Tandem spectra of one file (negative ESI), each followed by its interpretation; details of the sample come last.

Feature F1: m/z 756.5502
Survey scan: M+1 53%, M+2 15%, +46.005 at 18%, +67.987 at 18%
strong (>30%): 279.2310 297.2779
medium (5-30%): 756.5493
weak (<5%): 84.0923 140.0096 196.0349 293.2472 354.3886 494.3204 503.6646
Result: Fragments are those of a phosphatidylethanolamine. Mass fits PE 18:2_19:0, C42H80NO8P, as [M-H]-. Double-bond positions are not determined. Elutes at 678 s. Energy setting: 25.
Peak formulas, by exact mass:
m/z 279.2310 C18H31O2-
m/z 297.2779 C19H37O2-
m/z 756.5493 C42H79NO8P- (precursor)

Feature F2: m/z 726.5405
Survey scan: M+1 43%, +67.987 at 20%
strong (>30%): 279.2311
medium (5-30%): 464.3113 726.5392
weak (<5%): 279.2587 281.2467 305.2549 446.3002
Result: C41H77NO7P-; most likely C41H78NO7P as [M-H]-. No structure assigned. (p = 1.00). Elutes at 679 s. Energy setting: 25.
Peak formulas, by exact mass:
m/z 279.2311 C18H31O2-
m/z 464.3113 C23H47NO6P-
m/z 726.5392 C41H77NO7P- (precursor)

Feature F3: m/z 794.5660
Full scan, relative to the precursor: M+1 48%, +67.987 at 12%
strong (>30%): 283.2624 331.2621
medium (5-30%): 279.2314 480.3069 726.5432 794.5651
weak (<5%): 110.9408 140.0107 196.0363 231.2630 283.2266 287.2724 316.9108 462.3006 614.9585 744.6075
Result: PE 18:0_22:4, C45H82NO8P, [M-H]-; phosphatidylethanolamine by its class-specific fragments. Chain lengths come from the fragments; sn-positions and double-bond positions are open. Elutes at 680 s. Energy setting: 25.
Peak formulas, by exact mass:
m/z 279.2314 C18H31O2-
m/z 283.2624 C18H35O2-
m/z 331.2621 C22H35O2-
m/z 480.3069 C23H47NO7P-
m/z 794.5651 C45H81NO8P- (precursor)

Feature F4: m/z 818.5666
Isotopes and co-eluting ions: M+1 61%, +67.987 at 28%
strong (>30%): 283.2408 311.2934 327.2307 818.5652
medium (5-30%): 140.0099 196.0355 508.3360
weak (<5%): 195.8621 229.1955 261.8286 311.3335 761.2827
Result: Fragments are those of a phosphatidylethanolamine. Mass fits PE 20:0_22:6, C47H82NO8P, as [M-H]-. Elutes at 680 s. Energy setting: 25.
Peak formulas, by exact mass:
m/z 140.0099 C2H7NO4P-
m/z 229.1955 C17H25-
m/z 283.2408 C21H31-
m/z 311.2934 C20H39O2-
m/z 327.2307 C22H31O2-
m/z 508.3360 C25H51NO7P-
m/z 818.5652 C47H81NO8P- (precursor)

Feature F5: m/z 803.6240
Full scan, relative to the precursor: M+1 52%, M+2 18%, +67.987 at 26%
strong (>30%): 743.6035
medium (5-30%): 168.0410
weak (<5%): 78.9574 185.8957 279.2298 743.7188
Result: Lipid: SM 38:1;O2 (C43H87N2O6P, [M+HCOO]-). Elutes at 682 s. Energy setting: 25.
Peak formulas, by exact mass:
m/z 168.0410 C4H11NO4P-
m/z 743.6035 C42H84N2O6P- (loss of C2H4O2)

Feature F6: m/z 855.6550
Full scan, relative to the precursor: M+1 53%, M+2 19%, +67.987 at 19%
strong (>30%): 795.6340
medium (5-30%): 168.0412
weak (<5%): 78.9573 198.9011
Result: C48H92N2O8P-; most likely C47H91N2O6P as [M+HCOO]-. No structure assigned. Class: Sphingolipids. (p = 0.99). Elutes at 683 s. Energy setting: 25.
Peak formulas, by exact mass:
m/z 168.0412 C4H11NO4P-
m/z 795.6340 C46H88N2O6P- (loss of C2H4O2)

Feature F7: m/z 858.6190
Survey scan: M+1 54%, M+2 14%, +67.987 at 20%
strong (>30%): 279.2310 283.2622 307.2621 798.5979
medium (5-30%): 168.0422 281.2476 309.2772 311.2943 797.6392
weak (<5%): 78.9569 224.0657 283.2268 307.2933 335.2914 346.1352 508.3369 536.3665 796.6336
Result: phosphatidylcholine; PC 18:0_20:2; C46H88NO8P; [M+HCOO]-. Elutes at 685 s. Energy setting: 25.
Peak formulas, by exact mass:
m/z 168.0422 C4H11NO4P-
m/z 279.2310 C18H31O2-
m/z 283.2622 C18H35O2-
m/z 307.2621 C20H35O2-
m/z 309.2772 C20H37O2-
m/z 311.2943 C20H39O2-
m/z 508.3369 C25H51NO7P-
m/z 798.5979 C45H85NO8P- (loss of C2H4O2)

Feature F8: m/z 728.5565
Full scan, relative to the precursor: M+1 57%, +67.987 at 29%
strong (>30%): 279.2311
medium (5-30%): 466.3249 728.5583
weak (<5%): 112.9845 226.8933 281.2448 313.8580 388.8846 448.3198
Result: C41H79NO7P-; most likely C41H80NO7P as [M-H]-. No structure assigned. Class: Glycerophospholipids. (p = 1.00). Elutes at 690 s. Energy setting: 25.
Peak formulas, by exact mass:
m/z 279.2311 C18H31O2-
m/z 728.5583 C41H79NO7P- (precursor)

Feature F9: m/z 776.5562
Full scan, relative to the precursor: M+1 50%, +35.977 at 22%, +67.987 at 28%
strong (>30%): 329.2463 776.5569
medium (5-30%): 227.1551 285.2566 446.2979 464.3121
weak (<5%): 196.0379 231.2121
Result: C45H79NO7P-; most likely C45H80NO7P as [M-H]-. No structure assigned. (p = 0.98). Elutes at 693 s. Energy setting: 25.
Peak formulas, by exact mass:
m/z 285.2566 C21H33-
m/z 329.2463 C22H33O2-
m/z 464.3121 C23H47NO6P-
m/z 776.5569 C45H79NO7P- (precursor)

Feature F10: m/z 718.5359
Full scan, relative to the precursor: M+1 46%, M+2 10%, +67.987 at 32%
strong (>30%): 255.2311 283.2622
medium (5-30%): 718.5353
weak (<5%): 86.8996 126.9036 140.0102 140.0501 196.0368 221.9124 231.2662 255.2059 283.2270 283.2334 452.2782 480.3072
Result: [M-H]- of PE 16:0_18:0, C39H78NO8P (rule-based lipid annotation). Elutes at 693 s. Energy setting: 25.
Peak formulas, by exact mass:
m/z 255.2311 C16H31O2-
m/z 283.2622 C18H35O2-
m/z 718.5353 C39H77NO8P- (precursor)

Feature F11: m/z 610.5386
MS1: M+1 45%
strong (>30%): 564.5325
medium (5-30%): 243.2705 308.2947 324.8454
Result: The ion is C37H72NO5-. Class: Sphingolipids. (p = 0.99). Elutes at 696 s. Energy setting: 25.
Peak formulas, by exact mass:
m/z 308.2947 C20H38NO-
m/z 564.5325 C36H70NO3- (loss of CH2O2)

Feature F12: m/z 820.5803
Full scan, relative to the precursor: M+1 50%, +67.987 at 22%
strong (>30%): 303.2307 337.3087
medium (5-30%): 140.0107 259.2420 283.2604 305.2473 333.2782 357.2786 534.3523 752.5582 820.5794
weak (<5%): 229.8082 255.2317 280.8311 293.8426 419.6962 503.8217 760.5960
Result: [M-H]- of PE 20:4_22:1, C47H84NO8P (rule-based lipid annotation). Elutes at 699 s. Energy setting: 25.
Peak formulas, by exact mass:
m/z 140.0107 C2H7NO4P-
m/z 255.2317 C16H31O2-
m/z 259.2420 C19H31-
m/z 303.2307 C20H31O2-
m/z 305.2473 C20H33O2-
m/z 333.2782 C22H37O2-
m/z 337.3087 C22H41O2-
m/z 534.3523 C27H53NO7P-
m/z 820.5794 C47H83NO8P- (precursor)

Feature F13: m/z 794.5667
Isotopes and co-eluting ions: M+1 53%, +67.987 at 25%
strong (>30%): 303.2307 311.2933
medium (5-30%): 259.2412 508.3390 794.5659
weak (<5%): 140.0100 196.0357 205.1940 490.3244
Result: Fragments are those of a phosphatidylethanolamine. Mass fits PE 20:0_20:4, C45H82NO8P, as [M-H]-. Chain lengths come from the fragments; sn-positions and double-bond positions are open. Elutes at 700 s. Energy setting: 25.
Peak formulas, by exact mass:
m/z 140.0100 C2H7NO4P-
m/z 259.2412 C19H31-
m/z 303.2307 C20H31O2-
m/z 311.2933 C20H39O2-
m/z 794.5659 C45H81NO8P- (precursor)

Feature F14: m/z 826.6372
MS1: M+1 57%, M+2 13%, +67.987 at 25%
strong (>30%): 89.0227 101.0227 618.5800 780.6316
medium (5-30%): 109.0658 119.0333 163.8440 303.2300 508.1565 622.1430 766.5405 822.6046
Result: The ion is C47H88NO10-. (p = 0.97). Elutes at 702 s. Energy setting: 25.
Peak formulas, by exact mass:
m/z 101.0227 C4H5O3-
m/z 109.0658 C7H9O-
m/z 119.0333 C4H7O4-
m/z 303.2300 C20H31O2-
m/z 618.5800 C40H76NO3-
m/z 780.6316 C46H86NO8- (loss of CH2O2)

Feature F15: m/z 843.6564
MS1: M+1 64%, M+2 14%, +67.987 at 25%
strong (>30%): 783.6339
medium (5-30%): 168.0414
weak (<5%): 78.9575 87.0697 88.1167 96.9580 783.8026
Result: [M+HCOO]- of SM 41:2;O2, C46H91N2O6P (rule-based lipid annotation). Elutes at 707 s. Energy setting: 25.
Peak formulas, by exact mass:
m/z 168.0414 C4H11NO4P-
m/z 783.6339 C45H88N2O6P- (loss of C2H4O2)

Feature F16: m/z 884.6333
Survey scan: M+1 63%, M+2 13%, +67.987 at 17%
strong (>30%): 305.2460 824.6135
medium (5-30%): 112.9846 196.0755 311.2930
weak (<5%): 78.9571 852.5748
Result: PC 20:0_20:3, C48H90NO8P, [M+HCOO]-; phosphatidylcholine by its class-specific fragments. Elutes at 711 s. Energy setting: 25.
Peak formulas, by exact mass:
m/z 196.0755 C13H10NO-
m/z 305.2460 C20H33O2-
m/z 311.2930 C20H39O2-
m/z 824.6135 C47H87NO8P- (loss of C2H4O2)

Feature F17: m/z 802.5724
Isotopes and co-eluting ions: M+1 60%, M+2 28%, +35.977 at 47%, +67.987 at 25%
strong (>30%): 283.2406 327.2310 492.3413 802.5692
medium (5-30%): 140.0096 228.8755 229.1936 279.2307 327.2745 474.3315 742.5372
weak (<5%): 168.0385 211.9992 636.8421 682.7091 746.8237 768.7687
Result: C47H81NO7P-; most likely C47H82NO7P as [M-H]-. No structure assigned. (p = 0.97). Elutes at 713 s. Energy setting: 25.
Peak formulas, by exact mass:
m/z 229.1936 C17H25-
m/z 279.2307 C18H31O2-
m/z 283.2406 C21H31-
m/z 327.2310 C22H31O2-
m/z 474.3315 C25H49NO5P-
m/z 492.3413 C25H51NO6P-
m/z 802.5692 C47H81NO7P- (precursor)

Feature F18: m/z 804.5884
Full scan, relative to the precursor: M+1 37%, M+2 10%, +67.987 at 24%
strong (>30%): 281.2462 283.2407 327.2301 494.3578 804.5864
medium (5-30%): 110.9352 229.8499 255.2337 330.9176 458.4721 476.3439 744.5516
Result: [M-H]- of PE O-42:6, C47H84NO7P. (p = 0.91). Elutes at 724 s. Energy setting: 25.
Peak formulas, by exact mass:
m/z 281.2462 C18H33O2-
m/z 283.2407 C21H31-
m/z 327.2301 C22H31O2-
m/z 494.3578 C25H53NO6P-
m/z 804.5864 C47H83NO7P- (precursor)

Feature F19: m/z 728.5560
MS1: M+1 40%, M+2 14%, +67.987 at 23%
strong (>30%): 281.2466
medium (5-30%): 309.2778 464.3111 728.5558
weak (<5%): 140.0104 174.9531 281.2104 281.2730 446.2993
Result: C41H79NO7P-; most likely C41H80NO7P as [M-H]-. No structure assigned. (p = 0.99). Elutes at 734 s. Energy setting: 25.
Peak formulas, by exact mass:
m/z 281.2466 C18H33O2-
m/z 309.2778 C20H37O2-
m/z 446.2993 C23H45NO5P-
m/z 464.3111 C23H47NO6P-
m/z 728.5558 C41H79NO7P- (precursor)

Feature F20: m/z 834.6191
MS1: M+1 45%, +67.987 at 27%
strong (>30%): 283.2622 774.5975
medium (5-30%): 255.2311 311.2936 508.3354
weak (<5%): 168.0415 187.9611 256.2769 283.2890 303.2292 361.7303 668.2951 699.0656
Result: phosphatidylcholine; PC 18:0_18:0; C44H88NO8P; [M+HCOO]-. Elutes at 739 s. Energy setting: 25.
Peak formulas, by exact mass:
m/z 255.2311 C16H31O2-
m/z 283.2622 C18H35O2-
m/z 311.2936 C20H39O2-
m/z 508.3354 C25H51NO7P-
m/z 774.5975 C43H85NO8P- (loss of C2H4O2)

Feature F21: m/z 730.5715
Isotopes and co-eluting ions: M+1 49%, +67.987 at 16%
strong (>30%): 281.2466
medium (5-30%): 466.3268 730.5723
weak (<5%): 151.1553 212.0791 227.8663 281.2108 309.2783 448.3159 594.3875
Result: C41H81NO7P-; most likely C41H82NO7P as [M-H]-. No structure assigned. (p = 0.99). Elutes at 744 s. Energy setting: 25.
Peak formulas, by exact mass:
m/z 281.2466 C18H33O2-
m/z 466.3268 C23H49NO6P-
m/z 730.5723 C41H81NO7P- (precursor)

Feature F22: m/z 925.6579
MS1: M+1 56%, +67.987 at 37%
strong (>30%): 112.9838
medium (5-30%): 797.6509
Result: The ion is C49H95N2NaO10P-. This ion alone may not settle the call. (p = 0.97). Elutes at 746 s. Energy setting: 25.
Peak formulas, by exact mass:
m/z 112.9838 C2H2NaO4-
m/z 797.6509 C46H90N2O6P-

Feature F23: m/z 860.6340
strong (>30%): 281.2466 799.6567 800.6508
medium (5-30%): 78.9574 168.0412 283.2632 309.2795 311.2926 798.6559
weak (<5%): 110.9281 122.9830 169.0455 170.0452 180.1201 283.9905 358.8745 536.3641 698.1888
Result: [M+HCOO]- of PC 38:1, C46H90NO8P. (p = 0.96). Elutes at 746 s. Energy setting: 25.
Peak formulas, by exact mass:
m/z 168.0412 C4H11NO4P-
m/z 281.2466 C18H33O2-
m/z 311.2926 C20H39O2-

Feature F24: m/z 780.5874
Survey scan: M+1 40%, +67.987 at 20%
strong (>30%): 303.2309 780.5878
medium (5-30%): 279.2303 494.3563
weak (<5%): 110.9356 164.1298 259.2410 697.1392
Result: C45H83NO7P-; most likely C45H84NO7P as [M-H]-. No structure assigned. (p = 0.98). Elutes at 747 s. Energy setting: 25.
Peak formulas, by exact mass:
m/z 259.2410 C19H31-
m/z 279.2303 C18H31O2-
m/z 303.2309 C20H31O2-
m/z 494.3563 C25H53NO6P-
m/z 780.5878 C45H83NO7P- (precursor)

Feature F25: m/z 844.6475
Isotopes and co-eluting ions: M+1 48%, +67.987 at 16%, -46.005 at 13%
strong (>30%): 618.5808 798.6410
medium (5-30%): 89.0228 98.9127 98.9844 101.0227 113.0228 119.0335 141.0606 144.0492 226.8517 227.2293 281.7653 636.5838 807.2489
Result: The ion is C47H90NO11-. (p = 0.99). Elutes at 753 s. Energy setting: 25.
Peak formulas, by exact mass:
m/z 89.0228 C3H5O3-
m/z 101.0227 C4H5O3-
m/z 113.0228 C5H5O3-
m/z 119.0335 C4H7O4-
m/z 798.6410 C46H88NO9- (loss of CH2O2)

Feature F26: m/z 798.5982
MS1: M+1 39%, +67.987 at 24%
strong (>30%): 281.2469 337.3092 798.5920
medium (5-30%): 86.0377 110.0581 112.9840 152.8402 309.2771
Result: C45H85NO8P-; most likely C45H86NO8P as [M-H]-. No structure assigned. Class: Glycerophospholipids. (p = 0.98). Elutes at 762 s. Energy setting: 25.
Peak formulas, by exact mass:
m/z 281.2469 C18H33O2-
m/z 309.2771 C20H37O2-
m/z 337.3092 C22H41O2-
m/z 798.5920 C45H85NO8P- (precursor)

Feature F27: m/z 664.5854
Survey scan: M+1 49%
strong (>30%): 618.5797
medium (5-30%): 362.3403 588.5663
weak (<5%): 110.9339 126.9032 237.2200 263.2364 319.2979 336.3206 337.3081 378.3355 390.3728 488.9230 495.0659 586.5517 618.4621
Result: The ion is C41H78NO5-. (p = 1.00). Elutes at 762 s. Energy setting: 25.
Peak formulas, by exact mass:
m/z 263.2364 C18H31O-
m/z 362.3403 C24H44NO-
m/z 588.5663 C39H74NO2- (loss of C2H4O3)
m/z 618.5797 C40H76NO3- (loss of CH2O2)

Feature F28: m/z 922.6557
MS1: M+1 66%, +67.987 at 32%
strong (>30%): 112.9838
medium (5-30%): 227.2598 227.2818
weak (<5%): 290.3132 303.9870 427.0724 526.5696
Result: The ion is C50H93NNaO12-. This ion alone may not settle the call. (p = 0.94). Elutes at 767 s. Energy setting: 25.
Peak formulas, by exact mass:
m/z 112.9838 C2H2NaO4-

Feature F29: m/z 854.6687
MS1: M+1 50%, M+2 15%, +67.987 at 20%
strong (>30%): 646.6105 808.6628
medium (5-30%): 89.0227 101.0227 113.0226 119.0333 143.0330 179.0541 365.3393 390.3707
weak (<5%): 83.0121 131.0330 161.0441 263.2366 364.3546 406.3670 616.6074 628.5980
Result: The ion is C49H92NO10-. (p = 0.99). Elutes at 767 s. Energy setting: 25.
Peak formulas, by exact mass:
m/z 119.0333 C4H7O4-
m/z 143.0330 C6H7O4-
m/z 161.0441 C6H9O5-
m/z 179.0541 C6H11O6-
m/z 365.3393 C24H45O2-
m/z 390.3707 C26H48NO-
m/z 646.6105 C42H80NO3-
m/z 808.6628 C48H90NO8- (loss of CH2O2)

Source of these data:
Source: Mus musculus
Mass spectrometer: Thermo Q Exactive Plus Orbitrap
Preparation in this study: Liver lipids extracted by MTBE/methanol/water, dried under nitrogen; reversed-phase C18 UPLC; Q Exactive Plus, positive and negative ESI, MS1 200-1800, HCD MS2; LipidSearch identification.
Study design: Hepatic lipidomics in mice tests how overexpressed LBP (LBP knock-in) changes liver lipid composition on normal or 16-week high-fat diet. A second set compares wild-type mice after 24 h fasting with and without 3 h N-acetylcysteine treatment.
Material: liver
Time: 16 weeks
Method: negative mode, reversed phase C18
Treatment: normal diet
Genotype: LBP overexpression knock-in (LBP KI/KI)
Data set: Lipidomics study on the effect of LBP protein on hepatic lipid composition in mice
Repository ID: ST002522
